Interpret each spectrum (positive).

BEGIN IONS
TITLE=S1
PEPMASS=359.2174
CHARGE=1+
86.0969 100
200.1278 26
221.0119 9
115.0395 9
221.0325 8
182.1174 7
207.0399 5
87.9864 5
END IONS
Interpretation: Likely formula C17H30N2O6 ([M+H]+, ion C17H31N2O6+). RT 184 s.
Peak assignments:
- 200.1278 C10H18NO3+
- 182.1174 C10H16NO2+
- 115.0395 C5H7O3+
- 86.0969 C5H12N+
Candidates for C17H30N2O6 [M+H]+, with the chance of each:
- CCC(C)C(NC(=O)C(NC(=O)CCCC(=O)O)C(C)CC)C(=O)O (in silico) (0.12)
- other (0.88)

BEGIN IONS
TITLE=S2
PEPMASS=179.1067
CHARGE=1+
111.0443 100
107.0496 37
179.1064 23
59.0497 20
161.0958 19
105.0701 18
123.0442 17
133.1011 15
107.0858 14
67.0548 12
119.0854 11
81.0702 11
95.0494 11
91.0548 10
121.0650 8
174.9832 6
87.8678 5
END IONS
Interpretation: The ion is C11H15O2+. RT 175 s.
Peak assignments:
- 179.1064 C11H15O2+ (precursor)
- 161.0958 C11H13O+ loss of H2O
- 133.1011 C10H13+ loss of CH2O2
- 123.0442 C7H7O2+ loss of C4H8
- 121.0650 C8H9O+ loss of C3H6O
- 119.0854 C9H11+ loss of C2H4O2
- 111.0443 C6H7O2+ loss of C5H8
- 107.0858 C8H11+ loss of C3H4O2
- 107.0496 C7H7O+ loss of C4H8O
- 105.0701 C8H9+ loss of C3H6O2
- 95.0494 C6H7O+ loss of C5H8O
- 91.0548 C7H7+ loss of C4H8O2
- 81.0702 C6H9+ loss of C5H6O2
- 67.0548 C5H7+
- 59.0497 C3H7O+

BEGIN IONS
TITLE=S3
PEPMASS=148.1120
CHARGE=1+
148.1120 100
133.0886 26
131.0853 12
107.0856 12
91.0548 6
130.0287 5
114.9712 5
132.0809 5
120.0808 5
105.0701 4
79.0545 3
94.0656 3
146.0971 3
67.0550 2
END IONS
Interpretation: The ion is C10H14N+. RT 185 s.
Peak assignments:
- 148.1120 C10H14N+ (precursor)
- 132.0809 C9H10N+ loss of CH4
- 131.0853 C10H11+ loss of NH3
- 120.0808 C8H10N+ loss of C2H4
- 107.0856 C8H11+ loss of C2H3N
- 105.0701 C8H9+ loss of C2H5N
- 94.0656 C6H8N+ loss of C4H6
- 91.0548 C7H7+ loss of C3H7N
- 79.0545 C6H7+ loss of C4H7N
- 67.0550 C5H7+ loss of C5H7N

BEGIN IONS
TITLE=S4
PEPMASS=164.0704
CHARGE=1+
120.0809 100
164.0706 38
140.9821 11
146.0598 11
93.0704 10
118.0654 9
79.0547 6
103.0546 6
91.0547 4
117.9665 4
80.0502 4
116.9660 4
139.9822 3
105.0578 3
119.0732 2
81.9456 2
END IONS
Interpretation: Likely formula C9H9NO2 ([M+H]+, ion C9H10NO2+). RT 185 s.
Peak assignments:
- 164.0706 C9H10NO2+ (precursor)
- 146.0598 C9H8NO+ loss of H2O
- 120.0809 C8H10N+ loss of CO2
- 118.0654 C8H8N+ loss of CH2O2
- 103.0546 C8H7+ loss of CH3NO2
- 93.0704 C7H9+ loss of C2HNO2
- 79.0547 C6H7+ loss of C3H3NO2

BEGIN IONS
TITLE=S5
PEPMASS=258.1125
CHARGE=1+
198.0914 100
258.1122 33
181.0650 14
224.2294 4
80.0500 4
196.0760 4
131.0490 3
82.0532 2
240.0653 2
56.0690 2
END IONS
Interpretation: The ion is C15H16NO3+. RT 159 s.
Peak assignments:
- 258.1122 C15H16NO3+ (precursor)
- 198.0914 C13H12NO+ loss of C2H4O2
- 181.0650 C13H9O+ loss of C2H7NO2

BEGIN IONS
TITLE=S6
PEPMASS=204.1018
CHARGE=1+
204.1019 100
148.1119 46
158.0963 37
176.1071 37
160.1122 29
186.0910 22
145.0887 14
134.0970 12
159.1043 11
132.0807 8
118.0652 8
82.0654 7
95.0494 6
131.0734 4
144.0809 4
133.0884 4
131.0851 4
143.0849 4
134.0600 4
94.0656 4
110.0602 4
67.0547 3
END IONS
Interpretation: The ion is C12H14NO2+. RT 186 s.
Peak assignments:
- 204.1019 C12H14NO2+ (precursor)
- 186.0910 C12H12NO+ loss of H2O
- 176.1071 C11H14NO+ loss of CO
- 160.1122 C11H14N+ loss of CO2
- 159.1043 C11H13N+•
- 158.0963 C11H12N+ loss of CH2O2
- 148.1119 C10H14N+ loss of C2O2
- 145.0887 C10H11N+•
- 144.0809 C10H10N+ loss of C2H4O2
- 143.0849 C11H11+ loss of CH3NO2
- 134.0970 C9H12N+ loss of C3H2O2
- 134.0600 C8H8NO+ loss of C4H6O
- 132.0807 C9H10N+ loss of C3H4O2
- 131.0851 C10H11+ loss of C2H3NO2
- 118.0652 C8H8N+ loss of C4H6O2
- 110.0602 C6H8NO+ loss of C6H6O
- 95.0494 C6H7O+
- 94.0656 C6H8N+
- 82.0654 C5H8N+
- 67.0547 C5H7+

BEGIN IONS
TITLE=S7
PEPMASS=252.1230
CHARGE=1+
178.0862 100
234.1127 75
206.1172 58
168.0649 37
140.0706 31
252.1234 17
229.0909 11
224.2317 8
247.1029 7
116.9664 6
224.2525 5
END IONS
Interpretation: The ion is C13H18NO4+. RT 167 s.
Peak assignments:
- 252.1234 C13H18NO4+ (precursor)
- 234.1127 C13H16NO3+ loss of H2O
- 206.1172 C12H16NO2+ loss of CH2O2
- 178.0862 C10H12NO2+ loss of C3H6O2
- 168.0649 C8H10NO3+ loss of C5H8O
- 140.0706 C7H10NO2+

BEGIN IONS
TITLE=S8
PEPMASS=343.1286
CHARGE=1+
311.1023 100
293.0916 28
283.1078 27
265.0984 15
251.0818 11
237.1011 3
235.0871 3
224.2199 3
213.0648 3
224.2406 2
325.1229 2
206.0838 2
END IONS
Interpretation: Likely formula C18H18N2O5 ([M+H]+, ion C18H19N2O5+). RT 182 s.
Peak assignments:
- 311.1023 C17H15N2O4+ loss of CH4O
- 293.0916 C17H13N2O3+ loss of CH6O2
- 283.1078 C16H15N2O3+ loss of C2H4O2
- 265.0984 C16H13N2O2+ loss of C2H6O3
- 251.0818 C15H11N2O2+ loss of C3H8O3

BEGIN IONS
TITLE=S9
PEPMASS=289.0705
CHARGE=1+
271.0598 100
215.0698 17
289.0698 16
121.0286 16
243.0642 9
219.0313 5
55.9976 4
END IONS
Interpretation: Likely formula C15H12O6 ([M+H]+, ion C15H13O6+). RT 184 s.
Peak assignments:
- 289.0698 C15H13O6+ (precursor)
- 271.0598 C15H11O5+ loss of H2O
- 215.0698 C13H11O3+ loss of C2H2O3
- 121.0286 C7H5O2+

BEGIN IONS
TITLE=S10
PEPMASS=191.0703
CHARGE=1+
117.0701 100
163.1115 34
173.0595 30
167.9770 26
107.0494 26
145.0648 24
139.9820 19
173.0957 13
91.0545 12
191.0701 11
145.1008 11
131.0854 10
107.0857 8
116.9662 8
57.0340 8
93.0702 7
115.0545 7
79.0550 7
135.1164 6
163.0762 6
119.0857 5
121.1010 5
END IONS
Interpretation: The ion is C11H11O3+. RT 187 s.
Peak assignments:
- 191.0701 C11H11O3+ (precursor)
- 173.0595 C11H9O2+ loss of H2O
- 163.0762 C10H11O2+ loss of CO
- 145.0648 C10H9O+ loss of CH2O2
- 119.0857 C9H11+ loss of C2O3
- 117.0701 C9H9+ loss of C2H2O3
- 115.0545 C9H7+ loss of C2H4O3
- 107.0857 C8H11+ loss of C3O3
- 107.0494 C7H7O+ loss of C4H4O2
- 93.0702 C7H9+ loss of C4H2O3
- 91.0545 C7H7+
- 79.0550 C6H7+
- 57.0340 C3H5O+

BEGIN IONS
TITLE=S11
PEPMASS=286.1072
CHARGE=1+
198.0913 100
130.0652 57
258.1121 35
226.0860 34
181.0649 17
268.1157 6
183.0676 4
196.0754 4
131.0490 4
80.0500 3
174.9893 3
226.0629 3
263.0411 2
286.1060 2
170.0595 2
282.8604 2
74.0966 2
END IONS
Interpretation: The ion is C16H16NO4+. RT 164 s.
Peak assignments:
- 286.1060 C16H16NO4+ (precursor)
- 258.1121 C15H16NO3+ loss of CO
- 226.0860 C14H12NO2+ loss of C2H4O2
- 198.0913 C13H12NO+ loss of C3H4O3
- 196.0754 C13H10NO+ loss of C3H6O3
- 181.0649 C13H9O+
- 130.0652 C9H8N+

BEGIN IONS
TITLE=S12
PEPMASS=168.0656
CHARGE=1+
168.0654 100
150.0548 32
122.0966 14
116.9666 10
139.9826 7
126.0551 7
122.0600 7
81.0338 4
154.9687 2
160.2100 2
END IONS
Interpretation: Likely formula C8H9NO3 ([M+H]+, ion C8H10NO3+). RT 166 s.
Peak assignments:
- 168.0654 C8H10NO3+ (precursor)
- 150.0548 C8H8NO2+ loss of H2O
- 126.0551 C6H8NO2+ loss of C2H2O
- 122.0600 C7H8NO+ loss of CH2O2
- 81.0338 C5H5O+ loss of C3H5NO2

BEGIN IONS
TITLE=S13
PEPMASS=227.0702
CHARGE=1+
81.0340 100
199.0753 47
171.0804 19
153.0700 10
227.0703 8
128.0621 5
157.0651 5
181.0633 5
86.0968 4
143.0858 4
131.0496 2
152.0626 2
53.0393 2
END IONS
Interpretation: The ion is C14H11O3+. RT 165 s.
Peak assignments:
- 227.0703 C14H11O3+ (precursor)
- 199.0753 C13H11O2+ loss of CO
- 171.0804 C12H11O+ loss of C2O2
- 157.0651 C11H9O+ loss of C3H2O2
- 153.0700 C12H9+ loss of C2H2O3
- 143.0858 C11H11+ loss of C3O3
- 81.0340 C5H5O+

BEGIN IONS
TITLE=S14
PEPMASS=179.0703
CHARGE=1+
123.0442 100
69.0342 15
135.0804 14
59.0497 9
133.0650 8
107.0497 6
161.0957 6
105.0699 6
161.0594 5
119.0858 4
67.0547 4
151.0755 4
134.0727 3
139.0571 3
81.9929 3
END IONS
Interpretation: Likely formula C10H10O3 ([M+H]+, ion C10H11O3+). RT 155 s.
Peak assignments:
- 161.0594 C10H9O2+ loss of H2O
- 151.0755 C9H11O2+ loss of CO
- 135.0804 C9H11O+ loss of CO2
- 133.0650 C9H9O+ loss of CH2O2
- 123.0442 C7H7O2+ loss of C3H4O
- 107.0497 C7H7O+ loss of C3H4O2
- 105.0699 C8H9+ loss of C2H2O3
- 69.0342 C4H5O+
- 67.0547 C5H7+
- 59.0497 C3H7O+

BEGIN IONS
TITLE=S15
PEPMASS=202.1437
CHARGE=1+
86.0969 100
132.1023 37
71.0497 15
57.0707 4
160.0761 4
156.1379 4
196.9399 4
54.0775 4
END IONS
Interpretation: Likely formula C10H19NO3 ([M+H]+, ion C10H20NO3+). Class: Carboxylic acids and derivatives. RT 164 s.
Peak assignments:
- 156.1379 C9H18NO+ loss of CH2O2
- 132.1023 C6H14NO2+ loss of C4H6O
- 86.0969 C5H12N+
- 71.0497 C4H7O+
- 57.0707 C4H9+

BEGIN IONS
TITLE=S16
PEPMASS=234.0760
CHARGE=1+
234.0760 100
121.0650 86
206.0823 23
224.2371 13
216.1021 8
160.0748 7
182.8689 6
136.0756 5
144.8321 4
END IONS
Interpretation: The ion is C12H12NO4+. RT 160 s.
Peak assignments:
- 234.0760 C12H12NO4+ (precursor)
- 206.0823 C11H12NO3+ loss of CO
- 136.0756 C8H10NO+ loss of C4H2O3
- 121.0650 C8H9O+

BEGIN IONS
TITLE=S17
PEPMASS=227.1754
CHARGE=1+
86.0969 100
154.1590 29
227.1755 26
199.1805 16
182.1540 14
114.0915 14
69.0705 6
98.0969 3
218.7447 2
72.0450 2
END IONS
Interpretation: The ion is C12H23N2O2+. RT 172 s.
Peak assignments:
- 227.1755 C12H23N2O2+ (precursor)
- 199.1805 C11H23N2O+ loss of CO
- 182.1540 C11H20NO+ loss of CH3NO
- 154.1590 C10H20N+ loss of C2H3NO2
- 114.0915 C6H12NO+
- 86.0969 C5H12N+
- 69.0705 C5H9+

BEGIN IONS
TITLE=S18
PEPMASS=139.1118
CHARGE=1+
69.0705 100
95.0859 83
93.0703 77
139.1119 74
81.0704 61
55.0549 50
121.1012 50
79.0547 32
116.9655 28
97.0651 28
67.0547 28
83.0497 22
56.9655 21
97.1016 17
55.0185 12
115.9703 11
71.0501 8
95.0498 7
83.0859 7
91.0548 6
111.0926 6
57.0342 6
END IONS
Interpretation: The ion is C9H15O+. RT 165 s.
Peak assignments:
- 139.1119 C9H15O+ (precursor)
- 121.1012 C9H13+ loss of H2O
- 97.1016 C7H13+ loss of C2H2O
- 97.0651 C6H9O+ loss of C3H6
- 95.0859 C7H11+ loss of C2H4O
- 95.0498 C6H7O+ loss of C3H8
- 93.0703 C7H9+ loss of C2H6O
- 91.0548 C7H7+ loss of C2H8O
- 83.0859 C6H11+ loss of C3H4O
- 83.0497 C5H7O+ loss of C4H8
- 81.0704 C6H9+ loss of C3H6O
- 79.0547 C6H7+ loss of C3H8O
- 71.0501 C4H7O+ loss of C5H8
- 69.0705 C5H9+ loss of C4H6O
- 67.0547 C5H7+ loss of C4H8O
- 57.0342 C3H5O+ loss of C6H10
- 55.0549 C4H7+ loss of C5H8O
- 55.0185 C3H3O+ loss of C6H12

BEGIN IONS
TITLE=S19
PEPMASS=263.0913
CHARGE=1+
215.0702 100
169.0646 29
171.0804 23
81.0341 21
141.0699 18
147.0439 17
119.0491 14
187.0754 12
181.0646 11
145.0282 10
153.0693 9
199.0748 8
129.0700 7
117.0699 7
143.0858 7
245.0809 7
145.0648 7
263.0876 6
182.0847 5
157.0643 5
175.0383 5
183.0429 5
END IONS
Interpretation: The ion is C14H15O5+. RT 167 s.
Peak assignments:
- 245.0809 C14H13O4+ loss of H2O
- 215.0702 C13H11O3+ loss of CH4O2
- 199.0748 C13H11O2+ loss of CH2O2 + H2O
- 187.0754 C12H11O2+ loss of C2H4O3
- 181.0646 C13H9O+ loss of CH6O4
- 171.0804 C12H11O+ loss of C2H4O4
- 169.0646 C12H9O+ loss of C2H6O4
- 157.0643 C11H9O+
- 153.0693 C12H9+
- 147.0439 C9H7O2+
- 145.0648 C10H9O+
- 145.0282 C9H5O2+
- 143.0858 C11H11+
- 141.0699 C11H9+
- 129.0700 C10H9+
- 119.0491 C8H7O+
- 117.0699 C9H9+
- 81.0341 C5H5O+

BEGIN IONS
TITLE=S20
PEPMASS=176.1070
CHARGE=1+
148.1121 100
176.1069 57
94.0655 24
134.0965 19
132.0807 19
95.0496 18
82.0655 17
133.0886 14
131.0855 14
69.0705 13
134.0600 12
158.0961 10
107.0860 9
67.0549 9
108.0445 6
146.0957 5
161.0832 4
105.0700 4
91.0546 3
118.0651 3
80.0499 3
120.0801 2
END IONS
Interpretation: The ion is C11H14NO+. RT 188 s.
Peak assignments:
- 176.1069 C11H14NO+ (precursor)
- 158.0961 C11H12N+ loss of H2O
- 148.1121 C10H14N+ loss of CO
- 146.0957 C10H12N+ loss of CH2O
- 134.0965 C9H12N+ loss of C2H2O
- 134.0600 C8H8NO+ loss of C3H6
- 132.0807 C9H10N+ loss of C2H4O
- 131.0855 C10H11+ loss of CH3NO
- 108.0445 C6H6NO+ loss of C5H8
- 107.0860 C8H11+ loss of C3H3NO
- 95.0496 C6H7O+ loss of C5H7N
- 94.0655 C6H8N+ loss of C5H6O
- 82.0655 C5H8N+ loss of C6H6O
- 69.0705 C5H9+
- 67.0549 C5H7+

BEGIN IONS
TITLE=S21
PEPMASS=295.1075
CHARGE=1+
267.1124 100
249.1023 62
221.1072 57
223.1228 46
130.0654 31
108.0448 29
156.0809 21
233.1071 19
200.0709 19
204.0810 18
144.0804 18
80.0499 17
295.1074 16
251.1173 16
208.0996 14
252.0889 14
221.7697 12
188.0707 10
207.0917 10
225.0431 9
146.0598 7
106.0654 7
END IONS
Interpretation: Likely formula C17H14N2O3 ([M+H]+, ion C17H15N2O3+). RT 187 s.
Peak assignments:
- 295.1074 C17H15N2O3+ (precursor)
- 267.1124 C16H15N2O2+ loss of CO
- 252.0889 C15H12N2O2+•
- 249.1023 C16H13N2O+ loss of CH2O2
- 233.1071 C16H13N2+ loss of CH2O3
- 223.1228 C15H15N2+ loss of C2O3
- 221.1072 C15H13N2+ loss of C2H2O3
- 208.0996 C14H12N2+•
- 207.0917 C14H11N2+ loss of C3H4O3
- 204.0810 C15H10N+ loss of C2H5NO3
- 200.0709 C12H10NO2+ loss of C5H5NO
- 188.0707 C11H10NO2+
- 156.0809 C11H10N+
- 146.0598 C9H8NO+
- 144.0804 C10H10N+
- 130.0654 C9H8N+
- 108.0448 C6H6NO+
- 106.0654 C7H8N+
- 80.0499 C5H6N+
Candidates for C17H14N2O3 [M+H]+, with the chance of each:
- O=Cc1ccc2n1C(Cc1c[nH]c3ccccc13)C(=O)OC2 (0.10)
- O=Cc1ccc2n1C(C(=O)O)Cc1c([nH]c3ccccc13)C2 (in silico) (0.04)
- other (0.86)

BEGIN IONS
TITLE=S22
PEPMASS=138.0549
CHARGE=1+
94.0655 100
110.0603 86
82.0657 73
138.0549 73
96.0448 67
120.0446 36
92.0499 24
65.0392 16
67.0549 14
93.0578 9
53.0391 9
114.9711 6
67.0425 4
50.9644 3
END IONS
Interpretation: The ion is C7H8NO2+. RT 185 s.
Peak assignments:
- 138.0549 C7H8NO2+ (precursor)
- 120.0446 C7H6NO+ loss of H2O
- 110.0603 C6H8NO+ loss of CO
- 96.0448 C5H6NO+ loss of C2H2O
- 94.0655 C6H8N+ loss of CO2
- 92.0499 C6H6N+ loss of CH2O2
- 82.0657 C5H8N+ loss of C2O2
- 67.0549 C5H7+ loss of C2HNO2
- 65.0392 C5H5+ loss of C2H3NO2
- 53.0391 C4H5+ loss of C3H3NO2

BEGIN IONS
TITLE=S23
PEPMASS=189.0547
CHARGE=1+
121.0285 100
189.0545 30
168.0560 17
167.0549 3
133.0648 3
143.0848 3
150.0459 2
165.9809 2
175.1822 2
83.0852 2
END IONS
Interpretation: The ion is C11H9O3+. RT 162 s.
Peak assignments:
- 189.0545 C11H9O3+ (precursor)
- 121.0285 C7H5O2+ loss of C4H4O

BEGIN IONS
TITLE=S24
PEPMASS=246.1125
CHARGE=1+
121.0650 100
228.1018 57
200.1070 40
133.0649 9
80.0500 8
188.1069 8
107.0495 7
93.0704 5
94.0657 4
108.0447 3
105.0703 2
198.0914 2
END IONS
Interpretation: The ion is C14H16NO3+. RT 174 s.
Peak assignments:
- 228.1018 C14H14NO2+ loss of H2O
- 200.1070 C13H14NO+ loss of CH2O2
- 188.1069 C12H14NO+ loss of C2H2O2
- 133.0649 C9H9O+
- 121.0650 C8H9O+
- 107.0495 C7H7O+
- 93.0704 C7H9+
- 80.0500 C5H6N+

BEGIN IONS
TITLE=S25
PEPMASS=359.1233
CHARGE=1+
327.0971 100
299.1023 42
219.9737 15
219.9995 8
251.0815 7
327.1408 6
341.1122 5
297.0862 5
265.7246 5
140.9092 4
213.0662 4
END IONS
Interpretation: Ion C19H20FN2O2S+; neutral C19H19FN2O2S, RDBE 11; structure open. RT 163 s.
Peak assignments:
- 341.1122 C19H18FN2OS+ loss of H2O
- 327.0971 C18H16FN2OS+ loss of CH4O
- 299.1023 C17H16FN2S+ loss of C2H4O2
- 297.0862 C17H14FN2S+ loss of C2H6O2
- 251.0815 C15H11N2O2+
- 213.0662 C12H9N2O2+

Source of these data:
The study covers: Botrytis cinerea, Bacillus subtilis
Mass spectrometer: Q Exactive HF
Study design: Time-course untargeted metabolomics of Botrytis cinerea monocultures and cocultures with wild-type or extracellular matrix mutant Bacillus subtilis at 6, 24 and 48 h. Cell fractions were extracted with methanol and supernatants with ethyl acetate. Botrytis was also treated with purified TasA or fengycin.
Method: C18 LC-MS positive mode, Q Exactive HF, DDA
Project: Botrytis-Bacillus - Interaction
Tags: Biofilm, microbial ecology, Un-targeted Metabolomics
